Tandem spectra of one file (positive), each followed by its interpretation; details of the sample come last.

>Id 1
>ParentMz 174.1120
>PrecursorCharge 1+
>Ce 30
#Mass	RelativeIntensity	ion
58.0657	0.032	C3H8N+
60.0563	0.024
70.0657	0.016	C4H8N+
84.0812	0.008	C5H10N+ (loss of C3H6O3)
98.9845	0.012
102.0917	0.020	C5H12NO+ (loss of C3H4O2)
116.0707	0.018	C5H10NO2+ (loss of C3H6O)
128.0707	0.007	C6H10NO2+ (loss of C2H6O)
158.0927	0.009
174.1123	1.000	C8H16NO3+ precursor
Assignment: Ion formula C8H16NO3+; adduct and structure open. Retention time: 1.5 min.

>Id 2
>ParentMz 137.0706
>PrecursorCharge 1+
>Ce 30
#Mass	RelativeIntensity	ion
56.0502	0.015	C3H6N+ (loss of C4H3NO)
67.0549	0.012	C5H7+ (loss of C2H2N2O)
81.0703	0.061	C6H9+ (loss of CN2O)
91.0546	0.026
93.0701	0.013
94.0654	0.044	C6H8N+ (loss of HNCO)
95.0858	0.050
110.0603	0.039	C6H8NO+ (loss of HCN)
120.0446	0.013	C7H6NO+ (loss of NH3)
137.0707	1.000	C7H9N2O+ precursor
Assignment: Ion formula C7H9N2O+; adduct and structure open. Retention time: 1.5 min.

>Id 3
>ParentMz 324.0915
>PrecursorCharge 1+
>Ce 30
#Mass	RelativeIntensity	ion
84.0448	0.286	C4H6NO+
97.0286	1.000	C5H5O2+
130.0497	0.389	C5H8NO3+
206.0445	0.338	C10H8NO4+
208.0600	0.265	C10H10NO4+
226.0703	0.279	C10H12NO5+ (loss of CH6O5)
260.0759	0.369	C10H14NO7+ (loss of CH2O2 + H2O)
270.0603	0.450	C11H12NO7+ (loss of 3 H2O)
288.0708	0.773	C11H14NO8+ (loss of 2 H2O)
306.0814	0.418	C11H16NO9+ (loss of H2O)
Assignment: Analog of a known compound (O=CC(NC(CCC(=O)O)C(=O)O)C(O)C(O)C(O)CO); mass difference +13.9793, +O -H2. So [M+H]+ of C11H17NO10. The link is tentative. Retention time: 1.6 min.

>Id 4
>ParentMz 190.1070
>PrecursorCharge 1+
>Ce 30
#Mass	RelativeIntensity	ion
60.0815	0.417	C3H10N+
62.0607	0.575	C2H8NO+
84.0448	0.199	C4H6NO+
102.0915	0.157	C5H12NO+ (loss of C3H4O3)
128.0706	0.224	C6H10NO2+ (loss of C2H6O2)
130.0498	1.000	C5H8NO3+ (loss of C3H8O)
149.0231	0.472
173.0918	0.086
174.0759	0.315	C7H12NO4+ (loss of CH4)
190.1077	0.285	C8H16NO4+ precursor
Assignment: Ion formula C8H16NO4+; adduct and structure open. Retention time: 1.6 min.

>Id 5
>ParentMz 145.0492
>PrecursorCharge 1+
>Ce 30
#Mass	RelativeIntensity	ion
60.0814	0.620
71.0497	0.104	C4H7O+ (loss of C2H2O3)
81.0339	0.059	C5H5O+ (loss of CH2O2 + H2O)
87.0444	1.000	C4H7O2+ (loss of C2H2O2)
98.0602	0.129
99.0443	0.417	C5H7O2+ (loss of CH2O2)
100.0760	0.044
127.0389	0.112	C6H7O3+ (loss of H2O)
128.0706	0.038
145.0495	0.077	C6H9O4+ precursor
Assignment: Ion formula C6H9O4+; adduct and structure open. Retention time: 1.6 min.

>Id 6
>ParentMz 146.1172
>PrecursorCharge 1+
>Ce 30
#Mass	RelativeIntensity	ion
60.0815	0.273	C3H10N+ (loss of C4H6O2)
84.0448	0.031	C4H6NO+ (loss of C3H10O)
84.0812	0.026	C5H10N+ (loss of C2H6O2)
87.0444	0.440	C4H7O2+ (loss of C3H9N)
88.0478	0.010
99.0443	0.011
128.0707	0.011
130.0498	0.034
130.0862	0.010
146.1174	1.000	C7H16NO2+ precursor
Assignment: Ion formula C7H16NO2+; adduct and structure open. Retention time: 1.6 min.

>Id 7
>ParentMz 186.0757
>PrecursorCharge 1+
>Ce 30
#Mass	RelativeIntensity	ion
96.0446	0.104	C5H6NO+ (loss of C3H6O3)
98.0602	0.142	C5H8NO+ (loss of C3H4O3)
112.9999	0.346
126.0549	0.337	C6H8NO2+ (loss of C2H4O2)
127.0388	0.065	C6H7O3+ (loss of C2H5NO)
138.0548	1.000	C7H8NO2+ (loss of CH4O2)
141.1020	0.072
144.0653	0.496	C6H10NO3+ (loss of C2H2O)
168.0653	0.188	C8H10NO3+ (loss of H2O)
186.0759	0.279	C8H12NO4+ precursor
Assignment: Ion formula C8H12NO4+; adduct and structure open. May be an in-source fragment. Retention time: 1.7 min.

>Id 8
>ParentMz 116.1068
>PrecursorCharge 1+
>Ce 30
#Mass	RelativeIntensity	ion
70.0657	1.000	C4H8N+ (loss of C2H6O)
71.0690	0.028
Assignment: Ion formula C6H14NO+; adduct and structure open. Retention time: 1.7 min.

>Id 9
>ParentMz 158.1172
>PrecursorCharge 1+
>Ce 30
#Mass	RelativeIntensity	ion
58.0659	0.006	C3H8N+
70.0657	0.007	C4H8N+ (loss of C4H8O2)
112.0758	0.009	C6H10NO+ (loss of C2H6O)
128.9507	0.006
158.1173	1.000	C8H16NO2+ precursor
Assignment: Ion formula C8H16NO2+; adduct and structure open. Retention time: 1.7 min.

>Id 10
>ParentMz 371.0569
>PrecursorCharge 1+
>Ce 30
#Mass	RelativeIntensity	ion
74.0242	0.144	C2H4NO2+
120.0113	0.139	C3H6NO2S+
122.0270	0.123	C3H8NO2S+
148.0602	0.240	C5H10NO4+
151.9832	0.493
204.0323	0.625	C7H10NO4S+
222.0429	0.149
250.0376	1.000	C8H12NO6S+
252.0531	0.298	C8H14NO6S+
371.0572	0.122	C11H19N2O8S2+ precursor
Assignment: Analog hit: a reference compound | CC(NC(CSSCC(N)C(=O)O)C(=O)O)C(=O)O | [M+H]+ | delta +58.0055 | +C2H2O2. So [M+H]+ of C11H18N2O8S2. The scaffold is a hypothesis. Retention time: 1.8 min.

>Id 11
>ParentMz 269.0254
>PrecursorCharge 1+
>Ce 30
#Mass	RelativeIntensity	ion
74.0064	0.426	C2H4NS+
117.9958	0.054	C3H4NO2S+
120.0114	0.539	C3H6NO2S+
122.0270	0.064	C3H8NO2S+
148.0060	1.000	C4H6NO3S+
151.9832	0.083	C3H6NO2S2+
161.9675	0.056	C4H4NO2S2+
177.9988	0.156	C5H8NO2S2+ (loss of C2H5NO3)
179.9781	0.087	C4H6NO3S2+ (loss of C3H7NO2)
223.0201	0.122	C6H11N2O3S2+ (loss of CH2O2)
Assignment: C7H13N2O5S2+; most likely C7H12N2O5S2 as [M+H]+. No structure assigned. Class: Carboxylic acids and derivatives. Retention time: 1.8 min.
Structure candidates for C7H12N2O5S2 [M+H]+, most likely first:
- NC(CSSCC(NC=O)C(=O)O)C(=O)O (in silico) (0.16)
- not listed (0.84)

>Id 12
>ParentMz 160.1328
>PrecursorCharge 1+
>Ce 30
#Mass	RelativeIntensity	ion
60.0815	0.355	C3H10N+
72.9376	0.058
83.0495	0.118	C5H7O+ (loss of C3H11NO)
101.0599	1.000	C5H9O2+ (loss of C3H9N)
102.0915	0.155	C5H12NO+ (loss of C3H6O)
113.9638	0.189
114.0914	0.035
118.0652	0.064
131.9741	0.118
160.1330	0.907	C8H18NO2+ precursor
Assignment: Ion formula C8H18NO2+; adduct and structure open. Retention time: 1.8 min.

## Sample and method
Source: Mus musculus
MS platform: Thermo Q Exactive Orbitrap
Study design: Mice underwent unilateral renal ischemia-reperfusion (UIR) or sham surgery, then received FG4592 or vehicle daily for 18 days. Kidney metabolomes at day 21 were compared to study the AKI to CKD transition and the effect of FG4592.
Run details: material: kidney; time: day 21 after surgery; strain: C57BL/6; treatment: unilateral ischemia-reperfusion (UIR); method: positive mode
Dataset: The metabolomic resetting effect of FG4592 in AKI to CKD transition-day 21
